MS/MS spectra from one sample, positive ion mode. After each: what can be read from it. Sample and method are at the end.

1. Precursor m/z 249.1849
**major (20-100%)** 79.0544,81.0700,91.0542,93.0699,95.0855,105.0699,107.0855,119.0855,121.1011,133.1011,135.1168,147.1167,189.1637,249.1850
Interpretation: The ion is C16H25O2+. tR 5.4 min.
Assigned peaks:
- 249.1850: precursor
- 189.1637: C14H21+ (C2H4O2 lost)
- 147.1167: C11H15+
- 135.1168: C10H15+
- 133.1011: C10H13+
- 121.1011: C9H13+
- 119.0855: C9H11+
- 107.0855: C8H11+
- 105.0699: C8H9+
- 95.0855: C7H11+
- 93.0699: C7H9+
- 91.0542: C7H7+
- 81.0700: C6H9+
- 79.0544: C6H7+

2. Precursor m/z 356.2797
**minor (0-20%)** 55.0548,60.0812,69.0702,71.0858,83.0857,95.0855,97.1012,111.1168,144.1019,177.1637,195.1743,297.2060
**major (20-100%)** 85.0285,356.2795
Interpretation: Level 3: CAR 13:1 | C20H37NO4 | [M+H]+. tR 5.4 min.
Assigned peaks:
- 356.2795: precursor
- 297.2060: C17H29O4+ (C3H9N lost)
- 195.1743: C13H23O+
- 97.1012: C7H13+
- 85.0285: C4H5O2+
- 83.0857: C6H11+
- 69.0702: C5H9+
- 60.0812: C3H10N+

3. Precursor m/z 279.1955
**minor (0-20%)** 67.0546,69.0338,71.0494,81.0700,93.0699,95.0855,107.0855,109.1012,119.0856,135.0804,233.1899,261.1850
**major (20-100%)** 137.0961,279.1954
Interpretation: The ion is C17H27O3+. tR 5.4 min.
Assigned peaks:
- 279.1954: precursor
- 261.1850: C17H25O2+ (H2O lost)
- 233.1899: C16H25O+ (CH2O2 lost)
- 137.0961: C9H13O+
- 109.1012: C8H13+
- 107.0855: C8H11+
- 95.0855: C7H11+
- 93.0699: C7H9+
- 81.0700: C6H9+
- 71.0494: C4H7O+
- 69.0338: C4H5O+
- 67.0546: C5H7+

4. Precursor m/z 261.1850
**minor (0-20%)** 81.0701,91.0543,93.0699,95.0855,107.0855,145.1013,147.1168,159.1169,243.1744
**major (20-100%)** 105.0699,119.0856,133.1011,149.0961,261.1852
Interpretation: The ion is C17H25O2+. tR 5.4 min.
Assigned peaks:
- 261.1852: precursor
- 243.1744: C17H23O+ (H2O lost)
- 159.1169: C12H15+
- 149.0961: C10H13O+
- 147.1168: C11H15+
- 145.1013: C11H13+
- 133.1011: C10H13+
- 119.0856: C9H11+
- 107.0855: C8H11+
- 105.0699: C8H9+
- 95.0855: C7H11+
- 93.0699: C7H9+
- 91.0543: C7H7+
- 81.0701: C6H9+

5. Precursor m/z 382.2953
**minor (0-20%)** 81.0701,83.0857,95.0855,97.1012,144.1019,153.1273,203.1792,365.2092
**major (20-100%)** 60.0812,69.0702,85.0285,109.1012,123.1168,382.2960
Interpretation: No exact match. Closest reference: CAR 18:2 ([M+H]+ 424.3421), shifted by -42.0470 (-C3H6). Likely C22H39NO4, observed as [M+H]+. Most simply C3H6 fewer (shorter chain), position undetermined. The link is tentative. tR 5.5 min.
Assigned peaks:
- 382.2960: precursor
- 203.1792: C15H23+
- 144.1019: C7H14NO2+
- 123.1168: C9H15+
- 109.1012: C8H13+
- 97.1012: C7H13+
- 95.0855: C7H11+
- 85.0285: C4H5O2+
- 83.0857: C6H11+
- 81.0701: C6H9+
- 69.0702: C5H9+
- 60.0812: C3H10N+

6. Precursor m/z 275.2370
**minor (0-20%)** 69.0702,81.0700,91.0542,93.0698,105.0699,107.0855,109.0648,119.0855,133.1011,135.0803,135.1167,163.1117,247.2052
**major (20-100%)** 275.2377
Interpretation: The ion is C19H31O+. tR 5.5 min.
Assigned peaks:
- 275.2377: precursor
- 247.2052: C17H27O+ (C2H4 lost)
- 163.1117: C11H15O+
- 135.1167: C10H15+
- 135.0803: C9H11O+
- 133.1011: C10H13+
- 119.0855: C9H11+
- 109.0648: C7H9O+
- 107.0855: C8H11+
- 105.0699: C8H9+
- 93.0698: C7H9+
- 91.0542: C7H7+
- 81.0700: C6H9+
- 69.0702: C5H9+

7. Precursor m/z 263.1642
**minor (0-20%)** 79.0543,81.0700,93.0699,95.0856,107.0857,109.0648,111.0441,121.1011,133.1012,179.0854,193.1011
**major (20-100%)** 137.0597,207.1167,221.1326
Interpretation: The ion is C16H23O3+. tR 5.5 min.
Assigned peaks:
- 193.1011: C15H13+ (CH10O3 lost)
- 179.0854: C14H11+ (C2H12O3 lost)
- 137.0597: C8H9O2+
- 133.1012: C10H13+
- 121.1011: C9H13+
- 111.0441: C6H7O2+
- 109.0648: C7H9O+
- 107.0857: C8H11+
- 95.0856: C7H11+
- 93.0699: C7H9+
- 81.0700: C6H9+
- 79.0543: C6H7+
Chance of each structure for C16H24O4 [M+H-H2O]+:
- CC1CCCC=CC2CC(O)CC2C(O)C=CC(=O)O1, p=0.14
- none of these, p=0.86

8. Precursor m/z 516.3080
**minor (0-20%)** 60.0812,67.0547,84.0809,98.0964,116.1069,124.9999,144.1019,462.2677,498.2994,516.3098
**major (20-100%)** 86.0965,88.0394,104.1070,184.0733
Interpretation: Lipid: LPC 18:4 (C26H46NO7P, [M+H]+). tR 5.5 min.
Assigned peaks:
- 516.3098: precursor
- 184.0733: C5H15NO4P+
- 144.1019: C7H14NO2+
- 124.9999: C2H6O4P+
- 104.1070: C5H14NO+
- 98.0964: C6H12N+
- 88.0394: C3H6NO2+
- 86.0965: C5H12N+
- 60.0812: C3H10N+

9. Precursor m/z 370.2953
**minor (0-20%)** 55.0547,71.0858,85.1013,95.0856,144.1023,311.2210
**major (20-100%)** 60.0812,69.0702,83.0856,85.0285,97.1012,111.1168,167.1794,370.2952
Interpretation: Fragments are those of a acylcarnitine. Mass fits CAR 14:1, C21H39NO4, as [M+H]+. tR 5.5 min.
Assigned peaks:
- 370.2952: precursor
- 311.2210: C18H31O4+ (C3H9N lost)
- 167.1794: C12H23+
- 144.1023: C7H14NO2+
- 111.1168: C8H15+
- 97.1012: C7H13+
- 95.0856: C7H11+
- 85.1013: C6H13+
- 85.0285: C4H5O2+
- 83.0856: C6H11+
- 71.0858: C5H11+
- 69.0702: C5H9+
- 60.0812: C3H10N+
- 55.0547: C4H7+

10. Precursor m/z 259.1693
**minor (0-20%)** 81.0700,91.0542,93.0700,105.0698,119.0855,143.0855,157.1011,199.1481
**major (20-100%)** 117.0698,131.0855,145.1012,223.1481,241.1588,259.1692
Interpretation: The ion is C17H23O2+. tR 5.6 min.
Assigned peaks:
- 259.1692: precursor
- 241.1588: C17H21O+ (H2O lost)
- 223.1481: C17H19+ (2 H2O lost)
- 199.1481: C15H19+ (C2H4O2 lost)
- 157.1011: C12H13+
- 145.1012: C11H13+
- 143.0855: C11H11+
- 131.0855: C10H11+
- 119.0855: C9H11+
- 117.0698: C9H9+
- 105.0698: C8H9+
- 93.0700: C7H9+
- 91.0542: C7H7+
- 81.0700: C6H9+

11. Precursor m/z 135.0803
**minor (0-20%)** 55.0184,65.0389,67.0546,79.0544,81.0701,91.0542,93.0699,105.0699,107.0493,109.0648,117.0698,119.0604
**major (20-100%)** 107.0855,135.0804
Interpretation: The ion is C9H11O+. Class: Benzene and substituted derivatives. tR 5.6 min.
Assigned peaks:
- 135.0804: precursor
- 109.0648: C7H9O+ (C2H2 lost)
- 107.0855: C8H11+ (CO lost)
- 105.0699: C8H9+ (CH2O lost)
- 93.0699: C7H9+ (C2H2O lost)
- 91.0542: C7H7+ (C2H4O lost)
- 79.0544: C6H7+ (C3H4O lost)

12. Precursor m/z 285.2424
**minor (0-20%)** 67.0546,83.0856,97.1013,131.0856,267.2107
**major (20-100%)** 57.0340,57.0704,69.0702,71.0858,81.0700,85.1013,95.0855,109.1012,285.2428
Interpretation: The ion is C17H33O3+. Class: Glycerolipids. tR 5.6 min.
Assigned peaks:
- 285.2428: precursor
- 131.0856: C10H11+
- 109.1012: C8H13+
- 97.1013: C7H13+
- 95.0855: C7H11+
- 85.1013: C6H13+
- 83.0856: C6H11+
- 81.0700: C6H9+
- 71.0858: C5H11+
- 69.0702: C5H9+
- 67.0546: C5H7+
- 57.0704: C4H9+
- 57.0340: C3H5O+

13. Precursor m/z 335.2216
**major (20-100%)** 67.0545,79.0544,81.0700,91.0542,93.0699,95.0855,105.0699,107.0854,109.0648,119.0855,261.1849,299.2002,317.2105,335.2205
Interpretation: The ion is C20H31O4+. tR 5.6 min.
Assigned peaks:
- 335.2205: precursor
- 317.2105: C20H29O3+ (H2O lost)
- 299.2002: C20H27O2+ (2 H2O lost)
- 261.1849: C17H25O2+ (C3H6O2 lost)
- 119.0855: C9H11+
- 109.0648: C7H9O+
- 107.0854: C8H11+
- 105.0699: C8H9+
- 95.0855: C7H11+
- 93.0699: C7H9+
- 91.0542: C7H7+
- 81.0700: C6H9+
- 79.0544: C6H7+
- 67.0545: C5H7+
Chance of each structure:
- CC(C)C1(O)C=C2C(=O)CC3C(C)(C(=O)O)CCCC3(C)C2CC1 as [M+H]+, p=0.06
- Thromboxane A2, CCCCCC(O)C=CC1OC2CC(O2)C1CC=CCCCC(=O)O as [M+H-H2O]+, p=0.04
- none of these, p=0.90

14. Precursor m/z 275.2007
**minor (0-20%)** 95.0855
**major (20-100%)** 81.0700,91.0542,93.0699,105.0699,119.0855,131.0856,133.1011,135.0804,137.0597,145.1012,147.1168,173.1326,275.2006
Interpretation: The ion is C18H27O2+. Class: Fatty Acyls. tR 5.6 min.
Assigned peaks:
- 275.2006: precursor
- 173.1326: C13H17+
- 147.1168: C11H15+
- 145.1012: C11H13+
- 137.0597: C8H9O2+
- 135.0804: C9H11O+
- 133.1011: C10H13+
- 131.0856: C10H11+
- 119.0855: C9H11+
- 105.0699: C8H9+
- 95.0855: C7H11+
- 93.0699: C7H9+
- 91.0542: C7H7+
- 81.0700: C6H9+

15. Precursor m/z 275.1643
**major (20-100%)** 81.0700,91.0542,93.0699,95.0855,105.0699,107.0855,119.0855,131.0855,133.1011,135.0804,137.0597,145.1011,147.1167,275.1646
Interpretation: The ion is C17H23O3+. tR 5.6 min.
Assigned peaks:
- 275.1646: precursor
- 147.1167: C11H15+
- 145.1011: C11H13+
- 137.0597: C8H9O2+
- 135.0804: C9H11O+
- 133.1011: C10H13+
- 131.0855: C10H11+
- 119.0855: C9H11+
- 107.0855: C8H11+
- 105.0699: C8H9+
- 95.0855: C7H11+
- 93.0699: C7H9+
- 91.0542: C7H7+
- 81.0700: C6H9+

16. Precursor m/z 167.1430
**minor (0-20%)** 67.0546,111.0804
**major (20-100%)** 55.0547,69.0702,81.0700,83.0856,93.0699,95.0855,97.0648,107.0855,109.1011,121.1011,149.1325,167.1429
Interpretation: Level 3: related to the [M+H-2H2O]+ ion of 12-Hydroxy lauric acid, O=C(O)CCCCCCCCCCCO, with -CH2 (-14.0157 Da). That gives C11H19O+. tR 5.6 min.
Assigned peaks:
- 167.1429: precursor
- 149.1325: C11H17+ (H2O lost)
- 121.1011: C9H13+ (C2H6O lost)
- 111.0804: C7H11O+ (C4H8 lost)
- 109.1011: C8H13+ (C3H6O lost)
- 107.0855: C8H11+ (C3H8O lost)
- 97.0648: C6H9O+ (C5H10 lost)
- 95.0855: C7H11+ (C4H8O lost)
- 93.0699: C7H9+ (C4H10O lost)
- 83.0856: C6H11+ (C5H8O lost)
- 81.0700: C6H9+ (C5H10O lost)
- 69.0702: C5H9+ (C6H10O lost)
- 67.0546: C5H7+
- 55.0547: C4H7+

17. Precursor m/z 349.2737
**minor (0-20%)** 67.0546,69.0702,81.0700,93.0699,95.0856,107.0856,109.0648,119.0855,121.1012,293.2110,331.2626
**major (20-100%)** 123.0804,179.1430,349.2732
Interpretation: The ion is C22H37O3+. tR 5.6 min.
Assigned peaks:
- 349.2732: precursor
- 331.2626: C22H35O2+ (H2O lost)
- 293.2110: C18H29O3+ (C4H8 lost)
- 179.1430: C12H19O+
- 123.0804: C8H11O+
- 121.1012: C9H13+
- 119.0855: C9H11+
- 109.0648: C7H9O+
- 107.0856: C8H11+
- 95.0856: C7H11+
- 93.0699: C7H9+
- 81.0700: C6H9+
- 69.0702: C5H9+
- 67.0546: C5H7+
Chance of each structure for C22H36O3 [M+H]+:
- 12,15-Epoxy-13,14-dimethyleicosa-10,12,14-trienoic acid, CCCCCc1oc(C=CCCCCCCCCC(=O)O)c(C)c1C, p=0.23
- none of these, p=0.77

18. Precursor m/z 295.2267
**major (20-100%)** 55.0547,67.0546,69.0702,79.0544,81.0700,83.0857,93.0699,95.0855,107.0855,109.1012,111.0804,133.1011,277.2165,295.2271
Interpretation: The ion is C18H31O3+. tR 5.6 min.
Assigned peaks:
- 295.2271: precursor
- 277.2165: C18H29O2+ (H2O lost)
- 133.1011: C10H13+
- 111.0804: C7H11O+
- 109.1012: C8H13+
- 107.0855: C8H11+
- 95.0855: C7H11+
- 93.0699: C7H9+
- 83.0857: C6H11+
- 81.0700: C6H9+
- 79.0544: C6H7+
- 69.0702: C5H9+
- 67.0546: C5H7+
- 55.0547: C4H7+

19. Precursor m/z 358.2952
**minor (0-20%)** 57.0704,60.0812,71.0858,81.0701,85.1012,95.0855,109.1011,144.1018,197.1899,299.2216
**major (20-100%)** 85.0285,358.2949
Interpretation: Fragments are those of a acylcarnitine. Mass fits CAR 13:0, C20H39NO4, as [M+H]+. tR 5.7 min.
Assigned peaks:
- 358.2949: precursor
- 299.2216: C17H31O4+ (C3H9N lost)
- 85.0285: C4H5O2+
- 60.0812: C3H10N+

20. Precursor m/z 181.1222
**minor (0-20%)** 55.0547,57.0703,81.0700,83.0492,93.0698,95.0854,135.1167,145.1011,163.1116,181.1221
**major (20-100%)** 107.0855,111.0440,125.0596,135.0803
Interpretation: The ion is C11H17O2+. tR 5.7 min.
Assigned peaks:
- 181.1221: precursor
- 163.1116: C11H15O+ (H2O lost)
- 145.1011: C11H13+ (2 H2O lost)
- 135.1167: C10H15+ (CH2O2 lost)
- 135.0803: C9H11O+ (C2H6O lost)
- 125.0596: C7H9O2+ (C4H8 lost)
- 111.0440: C6H7O2+ (C5H10 lost)
- 107.0855: C8H11+ (C3H6O2 lost)
- 95.0854: C7H11+ (C4H6O2 lost)
- 93.0698: C7H9+ (C4H8O2 lost)
- 83.0492: C5H7O+ (C6H10O lost)
- 81.0700: C6H9+
- 57.0703: C4H9+
- 55.0547: C4H7+

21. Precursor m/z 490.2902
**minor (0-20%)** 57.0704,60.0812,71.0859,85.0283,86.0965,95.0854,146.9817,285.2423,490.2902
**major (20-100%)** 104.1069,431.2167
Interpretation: LPC 14:0, C22H46NO7P, [M+Na]+ (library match). Belongs to lysophosphatidylcholine. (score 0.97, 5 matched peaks). tR 5.7 min.
Assigned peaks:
- 490.2902: precursor
- 431.2167: C19H37NaO7P+ (C3H9N lost)
- 285.2423: C17H33O3+
- 146.9817: C2H5NaO4P+
- 104.1069: C5H14NO+
- 86.0965: C5H12N+

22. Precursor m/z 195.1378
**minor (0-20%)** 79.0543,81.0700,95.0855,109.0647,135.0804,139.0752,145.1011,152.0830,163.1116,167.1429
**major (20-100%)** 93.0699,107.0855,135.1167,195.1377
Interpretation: The ion is C12H19O2+. tR 5.7 min.
Assigned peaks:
- 195.1377: precursor
- 167.1429: C11H19O+ (CO lost)
- 163.1116: C11H15O+ (CH4O lost)
- 152.0830: C9H12O2+•
- 145.1011: C11H13+ (CH6O2 lost)
- 139.0752: C8H11O2+ (C4H8 lost)
- 135.1167: C10H15+ (C2H4O2 lost)
- 135.0804: C9H11O+ (C3H8O lost)
- 109.0647: C7H9O+ (C5H10O lost)
- 107.0855: C8H11+ (C4H8O2 lost)
- 95.0855: C7H11+
- 93.0699: C7H9+
- 81.0700: C6H9+
- 79.0543: C6H7+

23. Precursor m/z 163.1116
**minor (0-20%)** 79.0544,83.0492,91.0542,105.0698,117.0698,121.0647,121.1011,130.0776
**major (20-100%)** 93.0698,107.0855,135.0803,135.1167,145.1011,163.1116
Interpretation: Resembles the [M+H-H2O]+ spectrum of 3-(2-methylpropyl)-3a,4,5,6-tetrahydro-2-benzofuran-1(3h)-one (CC(C)CC1OC(=O)C2=CCCCC21, m/z 177.1274); the precursor differs by -CH2. That gives C11H15O+. The link is tentative. Possibly an in-source product of scan 20. tR 5.7 min.
Assigned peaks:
- 163.1116: precursor
- 145.1011: C11H13+ (H2O lost)
- 135.1167: C10H15+ (CO lost)
- 135.0803: C9H11O+ (C2H4 lost)
- 121.1011: C9H13+ (C2H2O lost)
- 121.0647: C8H9O+ (C3H6 lost)
- 117.0698: C9H9+ (C2H6O lost)
- 107.0855: C8H11+ (C3H4O lost)
- 105.0698: C8H9+ (C3H6O lost)
- 93.0698: C7H9+ (C4H6O lost)
- 91.0542: C7H7+ (C4H8O lost)
- 83.0492: C5H7O+ (C6H8 lost)
- 79.0544: C6H7+ (C5H8O lost)

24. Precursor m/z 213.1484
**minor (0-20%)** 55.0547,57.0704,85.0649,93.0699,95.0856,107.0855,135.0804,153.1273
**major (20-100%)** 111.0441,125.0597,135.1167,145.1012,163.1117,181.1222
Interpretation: The ion is C12H21O3+. tR 5.7 min.
Assigned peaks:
- 181.1222: C11H17O2+ (CH4O lost)
- 163.1117: C11H15O+ (CH6O2 lost)
- 153.1273: C10H17O+ (C2H4O2 lost)
- 145.1012: C11H13+ (CH8O3 lost)
- 135.1167: C10H15+ (C2H6O3 lost)
- 135.0804: C9H11O+ (C3H10O2 lost)
- 125.0597: C7H9O2+ (C5H12O lost)
- 111.0441: C6H7O2+
- 107.0855: C8H11+
- 95.0856: C7H11+
- 93.0699: C7H9+
- 85.0649: C5H9O+
- 57.0704: C4H9+
- 55.0547: C4H7+

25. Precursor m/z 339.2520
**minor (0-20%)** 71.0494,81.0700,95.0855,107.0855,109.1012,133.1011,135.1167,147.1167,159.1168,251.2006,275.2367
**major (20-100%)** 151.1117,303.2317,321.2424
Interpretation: Ion C20H35O4+, likely [M+H]+ of C20H34O4; structure open. tR 5.7 min.
Assigned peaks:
- 321.2424: C20H33O3+ (H2O lost)
- 303.2317: C20H31O2+ (2 H2O lost)
- 275.2367: C19H31O+ (CH2O2 + H2O lost)
- 251.2006: C16H27O2+ (C4H8O2 lost)
- 159.1168: C12H15+
- 151.1117: C10H15O+
- 147.1167: C11H15+
- 135.1167: C10H15+
- 133.1011: C10H13+
- 109.1012: C8H13+
- 107.0855: C8H11+
- 95.0855: C7H11+
- 81.0700: C6H9+
- 71.0494: C4H7O+

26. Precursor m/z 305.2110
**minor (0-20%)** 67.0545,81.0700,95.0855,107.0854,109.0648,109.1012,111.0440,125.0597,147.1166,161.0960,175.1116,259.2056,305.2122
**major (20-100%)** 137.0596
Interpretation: The ion is C19H29O3+. tR 5.7 min.
Assigned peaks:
- 305.2122: precursor
- 259.2056: C18H27O+ (CH2O2 lost)
- 175.1116: C12H15O+
- 161.0960: C11H13O+
- 147.1166: C11H15+
- 137.0596: C8H9O2+
- 125.0597: C7H9O2+
- 111.0440: C6H7O2+
- 109.1012: C8H13+
- 109.0648: C7H9O+
- 95.0855: C7H11+
- 81.0700: C6H9+

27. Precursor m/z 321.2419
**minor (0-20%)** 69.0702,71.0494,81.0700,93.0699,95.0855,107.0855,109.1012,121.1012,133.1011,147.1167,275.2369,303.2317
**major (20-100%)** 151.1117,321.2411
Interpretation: The ion is C20H33O3+. tR 5.7 min.
Assigned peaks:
- 321.2411: precursor
- 303.2317: C20H31O2+ (H2O lost)
- 275.2369: C19H31O+ (CH2O2 lost)
- 151.1117: C10H15O+
- 147.1167: C11H15+
- 133.1011: C10H13+
- 121.1012: C9H13+
- 109.1012: C8H13+
- 107.0855: C8H11+
- 95.0855: C7H11+
- 93.0699: C7H9+
- 81.0700: C6H9+
- 71.0494: C4H7O+
- 69.0702: C5H9+

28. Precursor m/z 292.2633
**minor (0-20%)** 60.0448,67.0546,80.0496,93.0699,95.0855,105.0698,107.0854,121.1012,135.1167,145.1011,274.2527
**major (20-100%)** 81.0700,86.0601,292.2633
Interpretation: The ion is C19H34NO+. tR 5.7 min.
Assigned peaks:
- 292.2633: precursor
- 274.2527: C19H32N+ (H2O lost)
- 145.1011: C11H13+
- 135.1167: C10H15+
- 121.1012: C9H13+
- 107.0854: C8H11+
- 105.0698: C8H9+
- 95.0855: C7H11+
- 93.0699: C7H9+
- 86.0601: C4H8NO+
- 81.0700: C6H9+
- 80.0496: C5H6N+
- 67.0546: C5H7+
- 60.0448: C2H6NO+

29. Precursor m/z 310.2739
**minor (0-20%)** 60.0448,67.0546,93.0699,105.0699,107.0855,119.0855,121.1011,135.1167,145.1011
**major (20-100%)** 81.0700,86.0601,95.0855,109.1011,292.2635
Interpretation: The ion is C19H36NO2+. tR 5.7 min.
Assigned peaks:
- 292.2635: C19H34NO+ (H2O lost)
- 145.1011: C11H13+
- 135.1167: C10H15+
- 121.1011: C9H13+
- 119.0855: C9H11+
- 109.1011: C8H13+
- 107.0855: C8H11+
- 105.0699: C8H9+
- 95.0855: C7H11+
- 93.0699: C7H9+
- 86.0601: C4H8NO+
- 81.0700: C6H9+
- 67.0546: C5H7+
- 60.0448: C2H6NO+

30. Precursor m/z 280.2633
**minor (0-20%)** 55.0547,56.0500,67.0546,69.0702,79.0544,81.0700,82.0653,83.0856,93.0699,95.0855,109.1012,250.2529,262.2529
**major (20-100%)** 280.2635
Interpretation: The ion is C18H34NO+. tR 5.7 min.
Assigned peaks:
- 280.2635: precursor
- 262.2529: C18H32N+ (H2O lost)
- 250.2529: C17H32N+ (CH2O lost)
- 109.1012: C8H13+
- 95.0855: C7H11+
- 93.0699: C7H9+
- 83.0856: C6H11+
- 82.0653: C5H8N+
- 81.0700: C6H9+
- 79.0544: C6H7+
- 69.0702: C5H9+
- 67.0546: C5H7+
- 56.0500: C3H6N+
- 55.0547: C4H7+

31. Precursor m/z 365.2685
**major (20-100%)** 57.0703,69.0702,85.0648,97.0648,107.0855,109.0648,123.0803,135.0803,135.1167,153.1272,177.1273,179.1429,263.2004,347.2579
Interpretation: The ion is C22H37O4+. tR 5.7 min.
Assigned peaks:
- 347.2579: C22H35O3+ (H2O lost)
- 263.2004: C17H27O2+
- 179.1429: C12H19O+
- 177.1273: C12H17O+
- 153.1272: C10H17O+
- 135.1167: C10H15+
- 135.0803: C9H11O+
- 123.0803: C8H11O+
- 109.0648: C7H9O+
- 107.0855: C8H11+
- 97.0648: C6H9O+
- 85.0648: C5H9O+
- 69.0702: C5H9+
- 57.0703: C4H9+

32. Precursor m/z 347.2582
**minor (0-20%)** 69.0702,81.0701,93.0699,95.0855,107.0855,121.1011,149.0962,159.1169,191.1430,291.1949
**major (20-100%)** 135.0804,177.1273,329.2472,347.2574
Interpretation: The ion is C22H35O3+. Possibly an in-source product of scan 31. tR 5.8 min.
Assigned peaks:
- 347.2574: precursor
- 329.2472: C22H33O2+ (H2O lost)
- 291.1949: C18H27O3+ (C4H8 lost)
- 191.1430: C13H19O+
- 177.1273: C12H17O+
- 159.1169: C12H15+
- 149.0962: C10H13O+
- 135.0804: C9H11O+
- 121.1011: C9H13+
- 107.0855: C8H11+
- 95.0855: C7H11+
- 93.0699: C7H9+
- 81.0701: C6H9+
- 69.0702: C5H9+

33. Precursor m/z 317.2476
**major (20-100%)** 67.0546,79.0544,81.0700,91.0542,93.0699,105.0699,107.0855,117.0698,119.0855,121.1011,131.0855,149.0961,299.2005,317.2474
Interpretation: The ion is C21H33O2+. tR 5.8 min.
Assigned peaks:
- 317.2474: precursor
- 149.0961: C10H13O+
- 131.0855: C10H11+
- 121.1011: C9H13+
- 119.0855: C9H11+
- 117.0698: C9H9+
- 107.0855: C8H11+
- 105.0699: C8H9+
- 93.0699: C7H9+
- 91.0542: C7H7+
- 81.0700: C6H9+
- 79.0544: C6H7+
- 67.0546: C5H7+

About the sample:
Source given for the study: environmental samples
Acquired on: Q Exactive
Preparation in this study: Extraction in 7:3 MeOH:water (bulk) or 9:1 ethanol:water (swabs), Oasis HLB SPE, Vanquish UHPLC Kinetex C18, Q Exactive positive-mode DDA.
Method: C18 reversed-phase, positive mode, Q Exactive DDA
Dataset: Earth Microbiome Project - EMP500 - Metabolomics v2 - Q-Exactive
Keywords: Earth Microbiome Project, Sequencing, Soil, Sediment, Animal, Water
